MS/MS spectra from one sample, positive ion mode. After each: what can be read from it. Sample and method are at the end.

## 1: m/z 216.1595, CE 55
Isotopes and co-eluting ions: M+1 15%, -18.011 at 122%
mz 69.0707 abundance 999 label C5H9+ | mz 55.0551 abundance 457 label C4H7+ | mz 204.8715 abundance 420 | mz 83.0861 abundance 386 label C6H11+ | mz 93.0705 abundance 241 label C7H9+ | mz 67.0551 abundance 184 label C5H7+ | mz 81.0706 abundance 180 label C6H9+ | mz 57.0708 abundance 162 label C4H9+ | mz 79.0549 abundance 160 label C6H7+ | mz 95.0862 abundance 156 label C7H11+ | mz 138.9944 abundance 152 | mz 107.0863 abundance 135 label C8H11+ | mz 81.1054 abundance 127 | mz 74.0975 abundance 124 label C4H12N+ | mz 97.0179 abundance 117 | mz 175.0983 abundance 115 | mz 139.0064 abundance 113 | mz 135.0666 abundance 113
ID: Composition C11H22NO3+; not identified further. Estimated probability 1.00. RT 13.1 min.

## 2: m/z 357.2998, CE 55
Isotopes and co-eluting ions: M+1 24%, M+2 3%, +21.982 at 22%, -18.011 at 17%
mz 115.0393 abundance 999 label C5H7O3+ | mz 57.0707 abundance 587 label C4H9+ | mz 87.0447 abundance 568 label C4H7O2+ | mz 71.0862 abundance 458 label C5H11+ | mz 95.0861 abundance 239 label C7H11+ | mz 81.0706 abundance 220 label C6H9+ | mz 304.8745 abundance 212 | mz 355.1113 abundance 202 | mz 67.0549 abundance 183 label C5H7+ | mz 83.0497 abundance 181 label C5H7O+ | mz 202.8777 abundance 165 | mz 121.1013 abundance 134 label C9H13+ | mz 107.0858 abundance 133 label C8H11+ | mz 93.0704 abundance 130 label C7H9+ | mz 55.0550 abundance 127 label C4H7+ | mz 109.1015 abundance 115 label C8H13+ | mz 342.1038 abundance 114 | mz 69.0706 abundance 111 label C5H9+ | mz 202.8895 abundance 106 | mz 83.0861 abundance 105 label C6H11+ | mz 105.0702 abundance 96 label C8H9+ | mz 147.1166 abundance 94 label C11H15+
ID: Ion C21H41O4+, likely [M+H]+ of C21H40O4; structure open. Likely class: Fatty Acyls. Estimated probability 0.98. RT 13.1 min.

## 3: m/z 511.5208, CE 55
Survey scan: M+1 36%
mz 256.2637 abundance 999 label C16H34NO+ | mz 88.0762 abundance 224 label C4H10NO+ | mz 179.0865 abundance 219 | mz 102.0919 abundance 196 label C5H12NO+ | mz 57.0707 abundance 165 label C4H9+ | mz 178.0777 abundance 145 | mz 180.0887 abundance 81 | mz 257.2673 abundance 80 | mz 71.0861 abundance 63 label C5H11+ | mz 74.0609 abundance 58 label C3H8NO+ | mz 67.0551 abundance 53 label C5H7+ | mz 95.0863 abundance 52 label C7H11+ | mz 69.0706 abundance 52 label C5H9+ | mz 285.3279 abundance 43 label C18H41N2+ | mz 109.1021 abundance 41 label C8H13+ | mz 92.0631 abundance 39 | mz 211.9565 abundance 38 | mz 479.5401 abundance 37 | mz 155.0033 abundance 36 | mz 116.1072 abundance 36 | mz 378.8697 abundance 35 | mz 191.0235 abundance 35
ID: Composition C32H67N2O2+; not identified further. Estimated probability 1.00. RT 13.3 min.

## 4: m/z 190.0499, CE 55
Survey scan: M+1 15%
mz 149.0235 abundance 999 label C8H5O3+ (loss of C2H3N) | mz 121.0288 abundance 352 label C7H5O2+ (loss of C3H3NO) | mz 65.0394 abundance 147 label C5H5+ | mz 121.0398 abundance 72 | mz 111.0445 abundance 58 | mz 93.0341 abundance 54 label C6H5O+ (loss of C4H3NO2) | mz 150.0269 abundance 43 | mz 150.0902 abundance 18 | mz 110.0717 abundance 16 | mz 116.9724 abundance 15 | mz 149.0825 abundance 15 | mz 122.0324 abundance 11 | mz 122.0718 abundance 11 | mz 98.0368 abundance 10 | mz 167.0343 abundance 10
ID: Composition C10H8NO3+; not identified further. Estimated probability 0.99. RT 13.6 min.

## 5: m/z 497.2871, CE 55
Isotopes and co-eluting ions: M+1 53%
mz 179.0863 abundance 999 label C14H11+ | mz 178.0779 abundance 927 label C14H10+• | mz 57.0708 abundance 278 label C4H9+ | mz 328.0820 abundance 186 | mz 228.9565 abundance 177 | mz 329.0840 abundance 167 | mz 327.0786 abundance 142 | mz 180.0897 abundance 141 | mz 149.0240 abundance 131 label C8H5O3+ | mz 201.0319 abundance 107 label C10H10KO2+ | mz 355.1751 abundance 103 | mz 165.0704 abundance 102 label C13H9+ | mz 417.1394 abundance 101 | mz 311.3618 abundance 99 | mz 82.9524 abundance 99 label CKO2+ | mz 174.8596 abundance 99 | mz 324.7405 abundance 97 | mz 55.0550 abundance 96 label C4H7+ | mz 481.9835 abundance 93 | mz 232.0481 abundance 86 | mz 428.3144 abundance 85 | mz 71.0622 abundance 85
ID: Ion C25H46KO7+, likely [M+K]+ of C25H46O7; structure open. Another ion of the same compound would help confirm this. Estimated probability 0.92. RT 13.6 min.

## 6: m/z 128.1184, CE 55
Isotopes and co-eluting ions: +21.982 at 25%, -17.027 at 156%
mz 111.0920 abundance 999 label C6H11N2+ (loss of NH3) | mz 58.0659 abundance 531 label C3H8N+ (loss of C3H6N2) | mz 70.0659 abundance 498 label C4H8N+ (loss of C2H6N2) | mz 86.0606 abundance 493 | mz 128.1183 abundance 445 label C6H14N3+ (precursor) | mz 69.0706 abundance 397 label C5H9+ (loss of CH5N3) | mz 59.0612 abundance 105 label C2H7N2+ (loss of C4H7N) | mz 86.0971 abundance 86 label C5H12N+ (loss of CH2N2) | mz 83.0612 abundance 84 label C4H7N2+ (loss of C2H7N) | mz 64.0502 abundance 67
ID: Composition C6H14N3+; not identified further. Estimated probability 1.00. RT 13.5 min.
Chance of each structure for C6H13N3 [M+H]+: 5% 3-(3-aminopropylamino)propanenitrile, N#CCCNCCCN | 5% (2-methyl-1,4,5,6-tetrahydropyrimidin-6-yl)methanamine, CC1=NCCC(CN)N1 | 90% other

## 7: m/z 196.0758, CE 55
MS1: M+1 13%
mz 196.0759 abundance 999 label C13H10NO+ (precursor) | mz 179.0732 abundance 270 label C13H9N+• | mz 178.0654 abundance 122 label C13H8N+ (loss of H2O) | mz 169.0650 abundance 66 label C12H9O+ (loss of HCN) | mz 167.0859 abundance 24 | mz 180.0766 abundance 19 | mz 152.0622 abundance 19 | mz 180.0571 abundance 18 | mz 153.0701 abundance 18 label C12H9+ (loss of HNCO) | mz 177.0574 abundance 14 | mz 165.0702 abundance 9 | mz 177.0699 abundance 7 | mz 168.0892 abundance 7 | mz 181.0600 abundance 6 | mz 151.0544 abundance 6 | mz 141.0702 abundance 6 | mz 170.0686 abundance 6
ID: Ion C13H10NO+, likely [M+H]+ of C13H9NO; structure open. Estimated probability 0.99. RT 13.6 min.
Chance of each structure for C13H9NO [M+H]+: 49% N-fluoren-9-ylidenehydroxylamine, ON=C1c2ccccc2-c2ccccc21 | 3% 5-oxidophenanthridin-5-ium, [O-][n+]1cc2ccccc2c2ccccc21 | 48% other

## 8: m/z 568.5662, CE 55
mz 283.2633 abundance 999 label C18H35O2+ | mz 88.0763 abundance 743 | mz 57.0707 abundance 704 label C4H9+ | mz 311.2951 abundance 628 label C20H39O2+ | mz 70.0659 abundance 569 | mz 312.3261 abundance 562 | mz 179.0857 abundance 559 | mz 102.0918 abundance 525 | mz 178.0778 abundance 377 | mz 71.0862 abundance 324 label C5H11+ | mz 284.2951 abundance 317 label C18H38NO+ | mz 95.0861 abundance 258 label C7H11+ | mz 81.0706 abundance 228 label C6H9+ | mz 85.1019 abundance 191 label C6H13+ | mz 55.0551 abundance 168 label C4H7+ | mz 67.0550 abundance 126 label C5H7+ | mz 69.0708 abundance 116 label C5H9+ | mz 58.0660 abundance 115 | mz 181.0347 abundance 114 | mz 93.0704 abundance 87 label C7H9+ | mz 99.0254 abundance 80 | mz 61.9577 abundance 79
ID: Composition C36H74NO3+; not identified further. Estimated probability 1.00. RT 13.7 min.

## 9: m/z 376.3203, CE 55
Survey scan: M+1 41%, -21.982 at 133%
mz 121.0651 abundance 999 label C8H9O+ | mz 304.8741 abundance 101 | mz 93.0705 abundance 88 label C7H9+ | mz 57.0708 abundance 60 label C4H9+ | mz 103.0548 abundance 55 label C8H7+ | mz 91.0549 abundance 47 label C7H7+ | mz 122.0685 abundance 38 | mz 95.0496 abundance 36 | mz 81.0706 abundance 23 | mz 65.8882 abundance 20 | mz 238.9125 abundance 19 | mz 185.9928 abundance 19 | mz 102.0311 abundance 18 | mz 312.0783 abundance 18 | mz 225.8649 abundance 17 | mz 290.8033 abundance 16 | mz 248.7443 abundance 16 | mz 55.0552 abundance 16 | mz 68.8874 abundance 16 | mz 182.8365 abundance 15
ID: Composition C24H42NO2+; not identified further. Likely class: Phenols. Estimated probability 0.97. RT 13.6 min.

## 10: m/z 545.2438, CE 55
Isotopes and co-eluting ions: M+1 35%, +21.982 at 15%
mz 179.0857 abundance 999 | mz 178.0779 abundance 412 label C9H9FN3+ | mz 84.0814 abundance 172 label C5H10N+ | mz 180.0890 abundance 63 | mz 72.0815 abundance 23 | mz 191.0857 abundance 23 | mz 70.0659 abundance 18 | mz 163.1118 abundance 11
ID: Formula C25H30F2N8O4 ([M+H]+), rings plus double bonds: 14. No structure assigned. RT 13.3 min.

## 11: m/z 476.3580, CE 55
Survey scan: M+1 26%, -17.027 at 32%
mz 117.0550 abundance 999 label C5H9O3+ | mz 95.0861 abundance 477 label C7H11+ | mz 69.0707 abundance 440 label C5H9+ | mz 57.0344 abundance 436 label C3H5O+ | mz 81.0705 abundance 407 label C6H9+ | mz 179.0860 abundance 328 label C14H11+ | mz 83.0862 abundance 320 label C6H11+ | mz 55.0551 abundance 294 label C4H7+ | mz 178.0777 abundance 274 label C14H10+• | mz 67.0551 abundance 247 label C5H7+ | mz 57.0707 abundance 232 label C4H9+ | mz 97.1017 abundance 167 label C7H13+ | mz 251.0467 abundance 165 | mz 109.1016 abundance 154 label C8H13+ | mz 93.0706 abundance 139 label C7H9+ | mz 121.1016 abundance 121 label C9H13+ | mz 107.0861 abundance 108 label C8H11+ | mz 61.0293 abundance 94 label C2H5O2+ | mz 135.1171 abundance 86 label C10H15+ | mz 252.0504 abundance 80 | mz 79.0550 abundance 77 label C6H7+ | mz 71.0863 abundance 77 label C5H11+
ID: Ion C25H50NO7+, likely [M+NH4]+ of C25H46O7; structure open. Estimated probability 0.99. RT 13.7 min.

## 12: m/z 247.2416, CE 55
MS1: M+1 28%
mz 93.0704 abundance 999 label C7H9+ | mz 107.0860 abundance 589 label C8H11+ | mz 81.0706 abundance 547 label C6H9+ | mz 121.1015 abundance 545 label C9H13+ | mz 79.0549 abundance 521 label C6H7+ | mz 95.0861 abundance 490 label C7H11+ | mz 135.1170 abundance 489 label C10H15+ | mz 67.0550 abundance 453 label C5H7+ | mz 109.1016 abundance 221 label C8H13+ | mz 55.0551 abundance 200 label C4H7+ | mz 149.1326 abundance 189 label C11H17+ (loss of C7H14) | mz 69.0706 abundance 164 label C5H9+ | mz 83.0861 abundance 116 label C6H11+ | mz 91.0548 abundance 113 label C7H7+ | mz 57.0707 abundance 96 label C4H9+ | mz 123.1173 abundance 50 label C9H15+ | mz 95.0497 abundance 50 | mz 105.0704 abundance 47 label C8H9+ | mz 163.1482 abundance 47 label C12H19+ (loss of C6H12) | mz 71.0863 abundance 41 label C5H11+ | mz 177.1643 abundance 34 | mz 97.1018 abundance 31
ID: Composition C18H31+; not identified further. Estimated probability 1.00. RT 13.7 min.
Chance of each structure: 11% octadeca-7,9,12-trien-6-ol, CCCCCC=CCC=CC=CC(O)CCCCC as [M+H-H2O]+ | 5% octadeca-9,12,15-trien-8-ol, CCC=CCC=CCC=CC(O)CCCCCCC as [M+H-H2O]+ | 3% octadeca-3,6,9,12-tetraene, CCC=CCC=CCC=CCC=CCCCCC as [M+H]+ | 81% other

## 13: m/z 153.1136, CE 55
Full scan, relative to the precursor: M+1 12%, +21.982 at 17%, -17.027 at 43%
mz 153.1137 abundance 999 label C7H13N4+ (precursor) | mz 112.0874 abundance 421 label C5H10N3+ (loss of C2H3N) | mz 126.1029 abundance 242 label C6H12N3+ (loss of HCN) | mz 72.0815 abundance 193 label C4H10N+ (loss of C3H3N3) | mz 110.0717 abundance 172 label C5H8N3+ (loss of C2H5N) | mz 95.0610 abundance 160 label C5H7N2+ (loss of C2H6N2) | mz 111.0921 abundance 146 label C6H11N2+ (loss of CH2N2) | mz 136.0872 abundance 140 label C7H10N3+ (loss of NH3) | mz 70.0659 abundance 137 label C4H8N+ (loss of C3H5N3) | mz 109.0764 abundance 92 label C6H9N2+ (loss of CH4N2) | mz 98.0717 abundance 78 label C4H8N3+ (loss of C3H5N) | mz 55.0551 abundance 73 label C4H7+ (loss of C3H6N4) | mz 111.0796 abundance 73 | mz 84.0815 abundance 66 label C5H10N+ (loss of C2H3N3) | mz 68.0503 abundance 64 label C4H6N+ (loss of C3H7N3) | mz 69.0455 abundance 59 label C3H5N2+ (loss of C4H8N2) | mz 94.0658 abundance 55 label C6H8N+ (loss of CH5N3) | mz 83.0611 abundance 54 label C4H7N2+ (loss of C3H6N2) | mz 85.0766 abundance 53 label C4H9N2+ (loss of C3H4N2) | mz 97.0652 abundance 50 | mz 56.0503 abundance 46 label C3H6N+ (loss of C4H7N3) | mz 97.0766 abundance 42 label C5H9N2+ (loss of C2H4N2)
ID: Composition C7H13N4+; not identified further. Estimated probability 0.99. RT 13.7 min.

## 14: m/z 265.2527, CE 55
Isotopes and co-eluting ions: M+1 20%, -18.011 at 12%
mz 69.0706 abundance 999 label C5H9+ | mz 55.0551 abundance 848 label C4H7+ | mz 81.0705 abundance 804 label C6H9+ | mz 95.0861 abundance 776 label C7H11+ | mz 83.0862 abundance 691 label C6H11+ | mz 67.0550 abundance 644 label C5H7+ | mz 93.0705 abundance 513 label C7H9+ | mz 97.1017 abundance 347 label C7H13+ | mz 121.1014 abundance 339 label C9H13+ | mz 107.0860 abundance 329 label C8H11+ | mz 57.0707 abundance 308 label C4H9+ | mz 79.0549 abundance 300 label C6H7+ | mz 109.1016 abundance 251 label C8H13+ | mz 135.1171 abundance 220 label C10H15+ | mz 97.0653 abundance 129 label C6H9O+ | mz 71.0863 abundance 107 label C5H11+ | mz 91.0547 abundance 91 label C7H7+ | mz 149.1326 abundance 90 label C11H17+ | mz 111.1171 abundance 81 label C8H15+ | mz 123.1171 abundance 72 label C9H15+ | mz 71.0498 abundance 64 label C4H7O+ | mz 208.0001 abundance 59
ID: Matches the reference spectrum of FA 18:1: C18H34O2, ion [M+H-H2O]+. (fatty acid). RT 13.4 min.

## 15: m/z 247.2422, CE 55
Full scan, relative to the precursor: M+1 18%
mz 81.0705 abundance 999 label C6H9+ | mz 93.0705 abundance 965 label C7H9+ | mz 79.0550 abundance 944 label C6H7+ | mz 121.1016 abundance 888 label C9H13+ | mz 107.0860 abundance 864 label C8H11+ | mz 95.0862 abundance 835 label C7H11+ | mz 67.0551 abundance 634 label C5H7+ | mz 69.0706 abundance 546 label C5H9+ | mz 135.1172 abundance 425 label C10H15+ | mz 55.0551 abundance 372 label C4H7+ | mz 109.1017 abundance 264 label C8H13+ | mz 149.1328 abundance 260 label C11H17+ (loss of C7H14) | mz 67.9480 abundance 164 | mz 58.8986 abundance 147
ID: Composition C18H31+; not identified further. Estimated probability 0.99. RT 13.2 min.
Chance of each structure: 19% octadeca-3,6,9,12-tetraene, CCC=CCC=CCC=CCC=CCCCCC as [M+H]+ | 7% octadeca-7,9,12-trien-6-ol, CCCCCC=CCC=CC=CC(O)CCCCC as [M+H-H2O]+ | 74% other

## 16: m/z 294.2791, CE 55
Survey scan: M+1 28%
mz 294.2794 abundance 999 label C19H36NO+ (precursor) | mz 98.0606 abundance 327 label C5H8NO+ | mz 81.0705 abundance 269 label C6H9+ | mz 67.0550 abundance 170 label C5H7+ | mz 57.0707 abundance 158 label C4H9+ | mz 95.0496 abundance 132 label C6H7O+ | mz 112.0759 abundance 122 label C6H10NO+ | mz 95.0860 abundance 102 label C7H11+ | mz 110.0603 abundance 100 label C6H8NO+ | mz 94.0656 abundance 90 label C6H8N+ | mz 83.0864 abundance 84 label C6H11+ | mz 65.9367 abundance 83 | mz 97.0527 abundance 80 | mz 69.0706 abundance 80 label C5H9+ | mz 66.0070 abundance 75 | mz 61.0684 abundance 75 | mz 61.0584 abundance 70 | mz 57.0573 abundance 70 | mz 66.0156 abundance 66 | mz 107.0859 abundance 65 label C8H11+ | mz 116.0683 abundance 64 | mz 223.9139 abundance 63
ID: Composition C19H36NO+; not identified further. Estimated probability 0.97. RT 13.5 min.

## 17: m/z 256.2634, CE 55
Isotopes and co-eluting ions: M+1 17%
mz 256.2636 abundance 999 label C16H34NO+ (precursor) | mz 88.0763 abundance 906 label C4H10NO+ | mz 57.0707 abundance 601 label C4H9+ | mz 102.0919 abundance 578 label C5H12NO+ | mz 74.0608 abundance 287 label C3H8NO+ | mz 116.1074 abundance 199 label C6H14NO+ | mz 71.0863 abundance 195 label C5H11+ | mz 55.0551 abundance 133 label C4H7+ | mz 69.0706 abundance 119 label C5H9+ | mz 204.8298 abundance 98 | mz 95.0860 abundance 83 label C7H11+ | mz 85.1018 abundance 71 label C6H13+ | mz 83.0862 abundance 68 label C6H11+ | mz 81.0704 abundance 58 label C6H9+ | mz 100.0763 abundance 48 label C5H10NO+ | mz 97.1016 abundance 47 label C7H13+ | mz 71.0499 abundance 47 label C4H7O+ | mz 53.0031 abundance 43 | mz 130.1228 abundance 41 label C7H16NO+ | mz 86.0607 abundance 40 label C4H8NO+ | mz 158.1536 abundance 38 label C9H20NO+ (loss of C7H14) | mz 67.0550 abundance 37 label C5H7+
ID: Composition C16H34NO+; not identified further. Likely class: Fatty Acyls. Possibly formed in the source. Estimated probability 1.00. RT 13.3 min.

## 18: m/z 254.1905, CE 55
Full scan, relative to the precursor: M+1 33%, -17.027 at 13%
mz 120.0811 abundance 999 label C8H10N+ | mz 254.1904 abundance 986 label C18H24N+ (precursor) | mz 170.0966 abundance 365 label C12H12N+ (loss of C6H12) | mz 196.1123 abundance 353 label C14H14N+ (loss of C4H10) | mz 165.0700 abundance 208 | mz 202.1664 abundance 169 | mz 183.0810 abundance 106 | mz 212.1436 abundance 96 label C15H18N+ (loss of C3H6) | mz 135.1045 abundance 94 | mz 134.0966 abundance 62 label C9H12N+ | mz 121.0845 abundance 55 | mz 92.0500 abundance 53 label C6H6N+ | mz 211.1356 abundance 43 | mz 95.0860 abundance 40 | mz 211.0757 abundance 40 | mz 107.0858 abundance 38 | mz 169.0884 abundance 33 | mz 197.1152 abundance 33 | mz 119.0729 abundance 30 | mz 238.1592 abundance 30 | mz 193.0649 abundance 29 | mz 57.0706 abundance 29
ID: Composition C18H24N+; not identified further. Estimated probability 1.00. RT 13.1 min.

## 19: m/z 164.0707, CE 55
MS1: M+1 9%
mz 121.0651 abundance 999 label C8H9O+ (loss of HNCO) | mz 164.0707 abundance 441 label C9H10NO2+ (precursor) | mz 93.0704 abundance 239 label C7H9+ (loss of C2HNO2) | mz 91.0548 abundance 154 label C7H7+ (loss of C2H3NO2) | mz 103.0547 abundance 154 label C8H7+ (loss of CH3NO2) | mz 146.0602 abundance 151 label C9H8NO+ (loss of H2O) | mz 72.9379 abundance 130 | mz 113.9641 abundance 108 | mz 119.0495 abundance 108 label C8H7O+ (loss of CH3NO) | mz 95.0497 abundance 96 label C6H7O+ (loss of C3H3NO) | mz 135.0443 abundance 62 label C8H7O2+ (loss of CH3N) | mz 90.9483 abundance 55 | mz 122.0677 abundance 29 | mz 131.9746 abundance 27 | mz 147.0443 abundance 27 | mz 79.0549 abundance 26 | mz 54.0346 abundance 26 | mz 105.0451 abundance 23 | mz 133.0286 abundance 21 | mz 77.0394 abundance 14 | mz 99.9486 abundance 13 | mz 105.0338 abundance 13
ID: Composition C9H10NO2+; not identified further. Estimated probability 1.00. RT 13.0 min.

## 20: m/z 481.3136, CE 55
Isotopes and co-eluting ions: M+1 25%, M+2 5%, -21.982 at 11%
mz 179.0858 abundance 999 label C14H11+ | mz 304.8739 abundance 774 | mz 178.0779 abundance 422 label C14H10+• | mz 141.1666 abundance 123 | mz 86.0661 abundance 115 | mz 368.8810 abundance 111 | mz 171.0274 abundance 104 label C5H8NaO5+ | mz 75.9472 abundance 103
ID: Ion C25H46NaO7+, likely [M+Na]+ of C25H46O7; structure open. Another ion of the same compound would help confirm this. Estimated probability 0.92. RT 13.8 min.

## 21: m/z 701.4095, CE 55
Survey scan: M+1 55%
mz 179.0861 abundance 999 label C14H11+ | mz 178.0776 abundance 623 label C14H10+• | mz 180.0888 abundance 238 | mz 699.0178 abundance 225 | mz 375.2379 abundance 225 | mz 597.1658 abundance 212 | mz 565.5963 abundance 210 | mz 81.0704 abundance 195 label C6H9+ | mz 340.3456 abundance 192 | mz 118.9646 abundance 188 | mz 138.9439 abundance 179 | mz 60.9833 abundance 174
ID: Ion C42H63KO4P+, likely [M+K]+ of C42H63O4P; structure open. Likely class: Organic phosphoric acids and derivatives. Another ion of the same compound would help confirm this. Estimated probability 0.91. RT 13.0 min.

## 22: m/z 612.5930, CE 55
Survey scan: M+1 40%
mz 283.2634 abundance 999 label C18H35O2+ | mz 311.2944 abundance 717 | mz 57.0707 abundance 579 label C4H9+ | mz 70.0659 abundance 408 | mz 356.3530 abundance 376 label C22H46NO2+ | mz 146.1175 abundance 359 | mz 179.0855 abundance 221 | mz 88.0763 abundance 212 | mz 71.0862 abundance 186 label C5H11+ | mz 95.0860 abundance 180 label C7H11+ | mz 81.0705 abundance 176 label C6H9+ | mz 132.1019 abundance 164 | mz 85.1019 abundance 123 label C6H13+ | mz 312.2977 abundance 115 | mz 328.3213 abundance 113 label C20H42NO2+ | mz 69.0706 abundance 112 label C5H9+ | mz 55.0551 abundance 106 label C4H7+ | mz 180.0889 abundance 92 | mz 102.0918 abundance 89 | mz 61.0561 abundance 86 | mz 312.3266 abundance 83 label C20H42NO+ | mz 178.0780 abundance 81
ID: Composition C38H78NO4+; not identified further. Estimated probability 0.91. RT 13.2 min.

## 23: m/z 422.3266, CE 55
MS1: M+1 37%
mz 149.0235 abundance 999 label C8H5O3+ | mz 57.0708 abundance 179 label C4H9+ | mz 203.1161 abundance 174 | mz 203.1282 abundance 155 label C10H19O4+ | mz 304.8647 abundance 140 | mz 199.0451 abundance 98 | mz 71.0863 abundance 95 label C5H11+ | mz 181.0349 abundance 86 | mz 150.0272 abundance 85 | mz 228.9565 abundance 67 | mz 165.0698 abundance 67 label C13H9+ | mz 95.0861 abundance 65 label C7H11+ | mz 167.0337 abundance 63 label C8H7O4+ | mz 81.0706 abundance 61 label C6H9+ | mz 65.9271 abundance 61 | mz 170.9842 abundance 61 | mz 69.0704 abundance 60 label C5H9+ | mz 325.9026 abundance 59 | mz 157.9792 abundance 56 | mz 185.2252 abundance 55 | mz 81.0820 abundance 55 | mz 65.9473 abundance 53
ID: Composition C25H44NO4+; not identified further. Likely class: Benzene and substituted derivatives. Estimated probability 0.98. RT 13.5 min.

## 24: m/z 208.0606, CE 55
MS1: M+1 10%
mz 121.0652 abundance 999 label C8H9O+ (loss of C2HNO3) | mz 164.0708 abundance 565 label C9H10NO2+ (loss of CO2) | mz 93.0705 abundance 183 label C7H9+ | mz 146.0602 abundance 175 label C9H8NO+ (loss of CH2O3) | mz 103.0547 abundance 127 label C8H7+ | mz 91.0549 abundance 104 label C7H7+ | mz 119.0495 abundance 94 label C8H7O+ (loss of C2H3NO3) | mz 181.0650 abundance 76 | mz 122.0683 abundance 59 | mz 95.0498 abundance 49 label C6H7O+ | mz 202.1063 abundance 47 | mz 135.0443 abundance 42 label C8H7O2+ (loss of C2H3NO2) | mz 147.0442 abundance 30 | mz 165.0745 abundance 26 | mz 115.9646 abundance 22 | mz 153.0702 abundance 16 | mz 117.9599 abundance 16 | mz 152.0623 abundance 14 | mz 53.0395 abundance 12 | mz 118.0651 abundance 10 | mz 81.0705 abundance 10
ID: Composition C10H10NO4+; not identified further. Estimated probability 0.95. RT 13.0 min.

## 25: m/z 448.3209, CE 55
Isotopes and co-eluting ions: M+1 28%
mz 179.0857 abundance 999 label C14H11+ | mz 178.0778 abundance 623 label C14H10+• | mz 180.0889 abundance 70 | mz 95.0861 abundance 24 | mz 69.0706 abundance 23 | mz 57.0343 abundance 23 | mz 81.0705 abundance 17 | mz 67.0551 abundance 15 | mz 177.0696 abundance 15 | mz 83.0861 abundance 15 | mz 93.0703 abundance 14 | mz 55.0551 abundance 14 | mz 57.0707 abundance 14 | mz 304.8726 abundance 13 | mz 135.1167 abundance 12 | mz 75.0447 abundance 11 | mz 225.0909 abundance 11 | mz 121.1016 abundance 10
ID: Best ion formula, uncertain: C30H42NO2+. Estimated probability 0.68. RT 13.1 min.

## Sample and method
Source: Bacteroides thetaiotaomicron
Instrument: Thermo Q-Exactive HF
Treatment: 13C-labelled inulin tracer
Method: Fmoc-derivatization-LC-HRMS
Material: microbial cells
Strain: ATCC 29148
Time: 24 h
Data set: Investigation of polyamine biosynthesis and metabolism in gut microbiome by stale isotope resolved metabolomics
